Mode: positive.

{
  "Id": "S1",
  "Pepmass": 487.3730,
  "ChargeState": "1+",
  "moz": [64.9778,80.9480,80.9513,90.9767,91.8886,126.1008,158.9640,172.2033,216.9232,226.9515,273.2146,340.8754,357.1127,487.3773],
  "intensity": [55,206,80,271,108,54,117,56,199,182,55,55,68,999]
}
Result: No confident match or formula. RT 6.2 min.

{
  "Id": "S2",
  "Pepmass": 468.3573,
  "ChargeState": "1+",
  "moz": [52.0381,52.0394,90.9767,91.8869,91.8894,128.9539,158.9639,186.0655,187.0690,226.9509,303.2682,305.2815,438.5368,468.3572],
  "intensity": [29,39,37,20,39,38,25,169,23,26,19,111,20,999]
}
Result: No annotation. RT 7.3 min.

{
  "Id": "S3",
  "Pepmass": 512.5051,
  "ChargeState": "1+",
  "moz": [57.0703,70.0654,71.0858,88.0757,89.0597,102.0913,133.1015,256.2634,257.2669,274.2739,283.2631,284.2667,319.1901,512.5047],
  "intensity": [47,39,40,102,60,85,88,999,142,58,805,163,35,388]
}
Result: The ion is C32H66NO3+. Estimated probability 0.99. RT 7.0 min.
Assigned peaks: 57.0703 C4H9+; 71.0858 C5H11+; 88.0757 C4H10NO+; 102.0913 C5H12NO+; 133.1015 C10H13+; 256.2634 C16H34NO+; 274.2739 C16H36NO2+; 283.2631 C18H35O2+; 512.5047 C32H66NO3+ precursor

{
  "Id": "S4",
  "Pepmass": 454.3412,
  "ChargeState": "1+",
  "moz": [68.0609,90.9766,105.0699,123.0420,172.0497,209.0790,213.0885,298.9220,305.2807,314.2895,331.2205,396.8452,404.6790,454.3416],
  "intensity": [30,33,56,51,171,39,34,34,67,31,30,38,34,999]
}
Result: No confident match or formula. RT 7.1 min.

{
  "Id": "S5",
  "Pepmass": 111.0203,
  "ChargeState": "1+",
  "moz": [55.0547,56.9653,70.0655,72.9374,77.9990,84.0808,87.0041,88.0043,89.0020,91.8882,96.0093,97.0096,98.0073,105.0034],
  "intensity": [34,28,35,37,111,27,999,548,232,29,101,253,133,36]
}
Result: Unassigned. RT 5.4 min.

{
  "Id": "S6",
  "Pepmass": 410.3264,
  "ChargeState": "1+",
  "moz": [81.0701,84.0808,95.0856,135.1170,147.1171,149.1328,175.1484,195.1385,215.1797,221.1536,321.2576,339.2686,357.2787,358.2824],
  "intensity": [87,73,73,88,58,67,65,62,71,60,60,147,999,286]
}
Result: The ion is C24H44NO4+. Estimated probability 1.00. RT 5.0 min.
Assigned peaks: 81.0701 C6H9+; 95.0856 C7H11+; 135.1170 C10H15+; 147.1171 C11H15+; 149.1328 C11H17+; 175.1484 C13H19+; 195.1385 C12H19O2+; 215.1797 C16H23+ (loss of C8H21NO4); 221.1536 C14H21O2+ (loss of C10H23NO2); 321.2576 C24H33+ (loss of H11NO4); 339.2686 C24H35O+ (loss of H9NO3); 357.2787 C24H37O2+ (loss of 2 H2O + NH3)

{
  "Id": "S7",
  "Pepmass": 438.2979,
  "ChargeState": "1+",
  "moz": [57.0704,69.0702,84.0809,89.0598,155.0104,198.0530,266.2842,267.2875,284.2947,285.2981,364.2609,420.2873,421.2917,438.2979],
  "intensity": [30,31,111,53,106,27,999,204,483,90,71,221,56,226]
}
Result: Level 3: C21H44NO6P | [M+H]+ | LPE O-16:1 or isomer. Double-bond position and branching are not determined. Class: ether lysophosphatidylethanolamine. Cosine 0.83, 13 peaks. RT 5.4 min.
Assigned peaks: 84.0809 C5H10N+; 155.0104 C3H8O5P+; 198.0530 C5H13NO5P+; 266.2842 C18H36N+ (loss of C3H9O6P); 284.2947 C18H38NO+ (loss of C3H7O5P); 364.2609 C18H39NO4P+ (loss of C3H6O2); 420.2873 C21H43NO5P+ (loss of H2O); 438.2979 C21H45NO6P+ precursor

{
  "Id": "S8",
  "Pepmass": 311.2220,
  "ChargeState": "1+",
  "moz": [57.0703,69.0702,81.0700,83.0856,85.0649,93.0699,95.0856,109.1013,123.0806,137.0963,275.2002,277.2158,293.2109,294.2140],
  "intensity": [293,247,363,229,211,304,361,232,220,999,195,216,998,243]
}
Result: Level 3: related to the [M+H-H2O]+ ion of 8-hydroxy-8-(3-octyloxiran-2-yl)octanoic acid, CCCCCCCCC1OC1C(O)CCCCCCC(=O)O, with +O -H2 (+13.9793 Da). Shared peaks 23, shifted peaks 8. Ion formula C18H31O4+. The scaffold is a hypothesis. RT 5.0 min.
Assigned peaks: 57.0703 C4H9+; 69.0702 C5H9+; 81.0700 C6H9+; 83.0856 C6H11+; 85.0649 C5H9O+; 93.0699 C7H9+; 95.0856 C7H11+; 109.1013 C8H13+; 123.0806 C8H11O+ (loss of C10H20O3); 137.0963 C9H13O+ (loss of C9H18O3); 275.2002 C18H27O2+ (loss of 2 H2O); 293.2109 C18H29O3+ (loss of H2O)

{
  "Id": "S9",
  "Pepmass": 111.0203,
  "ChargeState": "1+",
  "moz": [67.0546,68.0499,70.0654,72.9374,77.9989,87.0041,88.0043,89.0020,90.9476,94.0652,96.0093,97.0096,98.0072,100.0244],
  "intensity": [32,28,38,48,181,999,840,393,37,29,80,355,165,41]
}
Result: Not annotated. RT 5.6 min.

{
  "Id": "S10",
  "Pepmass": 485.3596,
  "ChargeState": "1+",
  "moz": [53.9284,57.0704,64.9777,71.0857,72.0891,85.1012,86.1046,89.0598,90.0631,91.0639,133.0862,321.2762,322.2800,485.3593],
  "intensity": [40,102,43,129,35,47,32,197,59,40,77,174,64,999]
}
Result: C29H50NaO4+; most likely C29H50O4 as [M+Na]+. No structure assigned. This ion alone may not settle the call. Estimated probability 0.90. RT 6.0 min.
Assigned peaks: 57.0704 C4H9+; 71.0857 C5H11+; 85.1012 C6H13+; 321.2762 C19H38NaO2+ (loss of C10H12O2); 485.3593 C29H50NaO4+ precursor

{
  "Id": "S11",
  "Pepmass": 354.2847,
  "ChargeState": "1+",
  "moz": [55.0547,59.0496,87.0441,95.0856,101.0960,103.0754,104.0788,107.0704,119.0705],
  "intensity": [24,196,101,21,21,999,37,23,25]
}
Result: C17H40NO6+; most likely C17H36O6 as [M+NH4]+. No structure assigned. Likely class: Organooxygen compounds. Estimated probability 0.93. RT 5.0 min.
Assigned peaks: 59.0496 C3H7O+; 87.0441 C4H7O2+; 103.0754 C5H11O2+
Possible structures for C17H36O6 [M+NH4]+ (probability): 42% CCCCOCCOCCOCOCCOCCOCCCC; 58% none of these

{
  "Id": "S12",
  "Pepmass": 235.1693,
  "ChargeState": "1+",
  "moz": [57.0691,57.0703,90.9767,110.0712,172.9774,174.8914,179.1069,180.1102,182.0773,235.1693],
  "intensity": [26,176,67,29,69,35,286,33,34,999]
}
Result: The ion is C15H23O2+. Estimated probability 0.99. RT 5.5 min.
Assigned peaks: 57.0691 C4H9+ (loss of C11H14O2); 57.0703 C4H9+ (loss of C11H14O2); 179.1069 C11H15O2+ (loss of C4H8); 235.1693 C15H23O2+ precursor
Possible structures for C15H22O2 [M+H]+ (probability): 20% butyl 4-(2-methylpropyl)benzoate, CCCCOC(=O)c1ccc(CC(C)C)cc1; 5% 3,5-Ditert-butyl-4-hydroxybenzaldehyde, CC(C)(C)c1cc(C=O)cc(C(C)(C)C)c1O; 75% none of these

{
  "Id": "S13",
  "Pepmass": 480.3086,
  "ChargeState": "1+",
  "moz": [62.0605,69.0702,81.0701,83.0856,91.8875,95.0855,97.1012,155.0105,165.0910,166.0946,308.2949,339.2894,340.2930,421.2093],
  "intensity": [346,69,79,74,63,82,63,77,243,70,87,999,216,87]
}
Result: [M+H]+ of LPE 18:1, C23H46NO7P (rule-based lipid annotation). The chain is known only by its carbons and double bonds. RT 5.4 min.
Assigned peaks: 62.0605 C2H8NO+; 69.0702 C5H9+; 81.0701 C6H9+; 83.0856 C6H11+; 95.0855 C7H11+; 97.1012 C7H13+; 155.0105 C3H8O5P+; 165.0910 C10H13O2+; 308.2949 C20H38NO+ (loss of C3H9O6P); 339.2894 C21H39O3+ (loss of C2H8NO4P)

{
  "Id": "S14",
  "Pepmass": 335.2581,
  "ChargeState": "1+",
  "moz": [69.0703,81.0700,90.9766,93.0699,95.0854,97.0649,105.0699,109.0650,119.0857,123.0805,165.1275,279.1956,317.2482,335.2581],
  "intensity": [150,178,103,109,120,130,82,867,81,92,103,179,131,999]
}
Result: The ion is C21H35O3+. Estimated probability 1.00. RT 6.6 min.
Assigned peaks: 69.0703 C5H9+; 81.0700 C6H9+; 93.0699 C7H9+; 95.0854 C7H11+; 97.0649 C6H9O+; 105.0699 C8H9+; 109.0650 C7H9O+; 119.0857 C9H11+; 123.0805 C8H11O+; 165.1275 C11H17O+ (loss of C10H18O2); 279.1956 C17H27O3+ (loss of C4H8); 317.2482 C21H33O2+ (loss of H2O); 335.2581 C21H35O3+ precursor

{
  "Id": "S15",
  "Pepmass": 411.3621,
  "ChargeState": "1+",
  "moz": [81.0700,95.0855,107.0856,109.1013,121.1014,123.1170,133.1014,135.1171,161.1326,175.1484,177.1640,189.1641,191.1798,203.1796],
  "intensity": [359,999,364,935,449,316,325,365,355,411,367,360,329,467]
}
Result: The ion is C29H47O+. Likely class: Prenol lipids. Estimated probability 1.00. RT 6.8 min.
Assigned peaks: 81.0700 C6H9+; 95.0855 C7H11+; 107.0856 C8H11+; 109.1013 C8H13+; 121.1014 C9H13+; 123.1170 C9H15+; 133.1014 C10H13+; 135.1171 C10H15+; 161.1326 C12H17+; 175.1484 C13H19+; 177.1640 C13H21+; 189.1641 C14H21+; 191.1798 C14H23+; 203.1796 C15H23+

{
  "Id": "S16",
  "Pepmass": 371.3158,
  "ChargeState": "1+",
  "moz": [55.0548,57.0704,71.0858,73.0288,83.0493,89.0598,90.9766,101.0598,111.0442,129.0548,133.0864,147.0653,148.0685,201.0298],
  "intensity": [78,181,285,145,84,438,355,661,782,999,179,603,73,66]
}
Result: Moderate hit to Di(2-ethylhexyl) adipate, CCCCC(CC)COC(=O)CCCCC(=O)OCC(CC)CCCC; C22H42O4 as [M+H]+. The formula is firmer than the structure. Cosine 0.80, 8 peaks. RT 7.5 min.
Assigned peaks: 55.0548 C4H7+; 57.0704 C4H9+; 71.0858 C5H11+; 83.0493 C5H7O+; 101.0598 C5H9O2+; 111.0442 C6H7O2+; 129.0548 C6H9O3+; 147.0653 C6H11O4+

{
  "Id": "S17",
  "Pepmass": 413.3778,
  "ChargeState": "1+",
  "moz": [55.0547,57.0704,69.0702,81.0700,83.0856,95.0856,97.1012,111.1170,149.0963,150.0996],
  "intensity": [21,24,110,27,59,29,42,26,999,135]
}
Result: The ion is C29H49O+. Likely class: Prenol lipids. Estimated probability 0.99. RT 7.0 min.
Assigned peaks: 69.0702 C5H9+; 83.0856 C6H11+; 97.1012 C7H13+; 149.0963 C10H13O+

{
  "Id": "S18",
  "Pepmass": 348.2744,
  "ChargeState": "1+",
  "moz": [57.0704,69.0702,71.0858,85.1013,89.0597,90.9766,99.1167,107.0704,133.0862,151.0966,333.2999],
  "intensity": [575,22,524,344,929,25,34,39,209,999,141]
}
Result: Ion formula probably C18H38NO5+. Estimated probability 0.81. RT 6.2 min.
Assigned peaks: 57.0704 C4H9+; 71.0858 C5H11+; 85.1013 C6H13+; 151.0966 C6H15O4+ (loss of C12H23NO)
